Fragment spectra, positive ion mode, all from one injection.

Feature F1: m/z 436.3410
436.3417	999	C26H46NO4+ precursor
391.2841	640	C24H39O4+ loss of C2H7N
149.0233	586	C8H5O3+
279.1581	127	C16H23O4+
167.0345	105	C8H7O4+
419.3141	85	C26H43O4+ loss of NH3
113.1327	33	C8H17+
261.1441	33
419.1631	16
419.1766	16
418.2178	13
71.0856	11
401.2865	10
213.9391	9
57.0753	8
Call: Ion C26H46NO4+, likely [M+NH4]+ of C26H42O4; structure open. Likely class: Benzene and substituted derivatives. Eluted at 5.3 min.

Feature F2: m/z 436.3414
436.3395	999	C26H46NO4+ precursor
391.2831	743	C24H39O4+ loss of C2H7N
149.0225	614	C8H5O3+
167.0341	116	C8H7O4+
279.1594	111	C16H23O4+
419.3119	70
113.1341	32
261.1459	30
71.0871	27
275.1649	20
57.0714	19
102.1242	13
88.1138	12
394.1564	9
390.0368	9
127.1419	8
261.1587	8
252.1325	8
Call: Ion C26H46NO4+, likely [M+NH4]+ of C26H42O4; structure open. Likely class: Benzene and substituted derivatives. Eluted at 5.5 min.

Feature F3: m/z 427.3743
185.1160	999	C10H17O3+
427.3720	416
315.2472	211
297.2481	137
410.4133	121
88.1125	112
142.0872	71
203.1338	57
121.1049	44
71.0839	33
Call: Ion C26H51O4+, likely [M+H]+ of C26H50O4; structure open. Likely class: Fatty Acyls. Eluted at 5.8 min.
Ranked candidates for C26H50O4 [M+H]+: bis (2ethylhexyl) sebacate, CCCCC(CC)COC(=O)CCCCCCCCC(=O)OCC(CC)CCCC 17%; Dioctyl sebacate, CCCCCCCCOC(=O)CCCCCCCCC(=O)OCCCCCCCC 6%; none of these 77%

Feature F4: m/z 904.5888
627.5305	999
887.5562	167
341.3037	52	C21H41O3+
Call: Ion C47H87NO13P+, likely [M+NH4]+ of C47H83O13P; structure open. Likely class: Glycerophospholipids. Eluted at 5.9 min.

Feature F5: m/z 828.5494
828.5464	999	C46H80NNaO8P+ precursor
769.4738	151	C43H71NaO8P+ loss of C3H9N
645.4818	146
770.5590	22
623.5035	11
184.0733	7
146.9816	6
Call: Ion C46H80NNaO8P+, likely [M+Na]+ of C46H80NO8P; structure open. Likely class: Glycerophospholipids. Eluted at 5.9 min.

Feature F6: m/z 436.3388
436.3416	999	C26H46NO4+ precursor
391.2824	597	C24H39O4+ loss of C2H7N
149.0222	525	C8H5O3+
279.1586	147	C16H23O4+
167.0349	88	C8H7O4+
385.7783	52
419.3223	46
353.1901	43
419.2972	39
127.1533	38
123.0819	38
88.1130	36
113.1306	36
406.2690	32
390.0462	30
71.0885	29
321.2037	27	C19H29O4+
320.1982	25
Call: Ion C26H46NO4+, likely [M+NH4]+ of C26H42O4; structure open. Likely class: Benzene and substituted derivatives. Eluted at 6.5 min.

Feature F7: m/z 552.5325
534.5225	999	C35H68NO2+ loss of H2O
264.2682	735	C18H34N+
552.5327	226	C35H70NO3+ precursor
282.2784	109	C18H36NO+
516.5098	107
252.2683	64	C17H34N+
504.5127	29
270.2778	16
Call: [M+H]+ of Cer 18:1;O2/17:0, C35H69NO3 (rule-based lipid annotation). Eluted at 7.2 min.

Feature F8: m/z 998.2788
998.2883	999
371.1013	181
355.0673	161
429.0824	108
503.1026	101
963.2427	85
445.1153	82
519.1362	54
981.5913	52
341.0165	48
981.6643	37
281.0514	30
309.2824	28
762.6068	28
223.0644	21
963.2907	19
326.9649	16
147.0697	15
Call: Not annotated. Eluted at 7.3 min.

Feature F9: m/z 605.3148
605.3113	999	C33H51O6P2+ precursor
335.1761	442
279.1136	386
271.2053	275	C19H27O+
223.0517	174	C11H12O3P+
549.2505	154
297.1250	116
215.1432	111	C15H19O+
493.1891	109
343.0858	92
241.0627	68
243.1744	62	C17H23O+
213.1637	55	C16H21+
361.0960	54
437.1267	46
159.0807	39	C11H11O+
399.1480	37
417.1587	36
Call: [M+H]+ of C33H50O6P2. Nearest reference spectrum Bis (2,4-di-tert-butylphenyl) pentaerythritol diphosphite, CC(C)(C)c1ccc(OP2OCC3(CO2)COP(Oc2ccc(C(C)(C)C)cc2C(C)(C)C)OC3)c(C(C)(C)C)c1; the fit is partial, so an isomer is as likely. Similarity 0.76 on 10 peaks. Eluted at 7.3 min.

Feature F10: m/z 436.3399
436.3392	999	C26H46NO4+ precursor
391.2854	852	C24H39O4+ loss of C2H7N
149.0229	823	C8H5O3+
167.0335	154	C8H7O4+
419.3110	87
406.3083	86	C25H42O4+•
279.1620	80
113.1422	54
261.1472	53
71.0868	32
419.1969	32
279.1413	29
88.1143	22
113.1302	21
271.9728	19
251.1477	18
57.0804	18
401.3445	16
Call: Ion C26H46NO4+, likely [M+NH4]+ of C26H42O4; structure open. Likely class: Benzene and substituted derivatives. Eluted at 7.5 min.

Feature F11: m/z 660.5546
660.5513	999	C41H74NO5+ precursor
339.2875	827	C21H39O3+
625.5159	512	C41H69O4+ loss of H2O + NH3
643.5278	420	C41H71O5+ loss of NH3
287.2346	151
361.2719	115	C23H37O3+
269.2253	86	C20H29+
341.3062	47	C21H41O3+
203.1771	34
337.2747	30
643.4656	26
313.2666	26
133.1004	17
213.1664	16
185.1369	15
259.2386	14
171.1167	14
271.2407	13
Call: Ion C41H74NO5+, likely [M+NH4]+ of C41H70O5; structure open. Likely class: Glycerolipids. Eluted at 7.6 min.

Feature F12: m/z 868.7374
868.7304	999	C55H98NO6+ precursor
571.4684	286	C37H63O4+
573.4845	261	C37H65O4+
597.4831	226
851.7057	215
599.4989	77	C39H67O4+
575.5004	51	C37H67O4+
595.4653	35
569.4489	30
833.6926	26
547.4689	24	C35H63O4+
261.2197	20	C18H29O+
337.2727	13	C21H37O3+
601.5109	13
523.4564	10
549.4841	10
522.4565	10
311.2566	8
Call: The ion is best explained as C55H98NO6+. Eluted at 9.8 min.

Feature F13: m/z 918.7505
918.7454	999	C59H100NO6+ precursor
573.4835	261	C37H65O4+
599.4984	240
597.4825	238
901.7200	137
645.4826	125
623.4984	92
313.2724	87	C19H37O3+
575.4958	24
311.2381	22	C22H31O+
203.1786	18	C15H23+
269.2251	18	C20H29+
287.2349	17	C20H31O+
285.2196	15	C20H29O+
201.1622	14
915.8159	14
267.2086	14
647.4976	13
Call: Level 4: C59H100NO6+. Eluted at 9.9 min.

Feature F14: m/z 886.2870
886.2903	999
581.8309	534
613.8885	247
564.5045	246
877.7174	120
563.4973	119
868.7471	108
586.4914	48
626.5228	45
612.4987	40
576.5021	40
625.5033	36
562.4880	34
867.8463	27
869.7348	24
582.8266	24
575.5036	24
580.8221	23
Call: Not annotated. Eluted at 10.2 min.

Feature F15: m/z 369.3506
369.3511	999	C27H45+ precursor
161.1330	299	C12H17+
147.1174	287	C11H15+
135.1174	165	C10H15+
175.1483	139	C13H19+
149.1329	115	C11H17+
243.2113	113	C18H27+
215.1796	102	C16H23+
133.1017	96	C10H13+
95.0871	92
109.1023	90
259.2425	86	C19H31+
119.0863	84	C9H11+
81.0718	80
257.2267	78	C19H29+
287.2737	75	C21H35+ loss of C6H10
189.1640	74	C14H21+
203.1799	72	C15H23+
Call: Ion formula C27H45+; adduct and structure open. Likely class: Steroids and steroid derivatives. Eluted at 10.7 min.

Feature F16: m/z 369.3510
369.3502	999	C27H45+ precursor
161.1325	384	C12H17+
147.1172	343	C11H15+
135.1172	221	C10H15+
175.1481	192	C13H19+
243.2108	164	C18H27+
149.1326	153	C11H17+
215.1792	147	C16H23+
259.2416	133	C19H31+
257.2262	120	C19H29+
287.2731	115	C21H35+ loss of C6H10
203.1793	108	C15H23+
189.1635	108	C14H21+
133.1016	107	C10H13+
233.2261	106	C17H29+
109.1018	96	C8H13+
119.0861	90	C9H11+
95.0867	90
Call: Ion formula C27H45+; adduct and structure open. Likely class: Steroids and steroid derivatives. Eluted at 11.0 min.

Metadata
Source: Rattus norvegicus
Sample metadata: material: plasma; sex: Male; strain: low capacity runner (LCR); treatment: untrained control; time: 4 week of age; method: RP LC-QTOF
Data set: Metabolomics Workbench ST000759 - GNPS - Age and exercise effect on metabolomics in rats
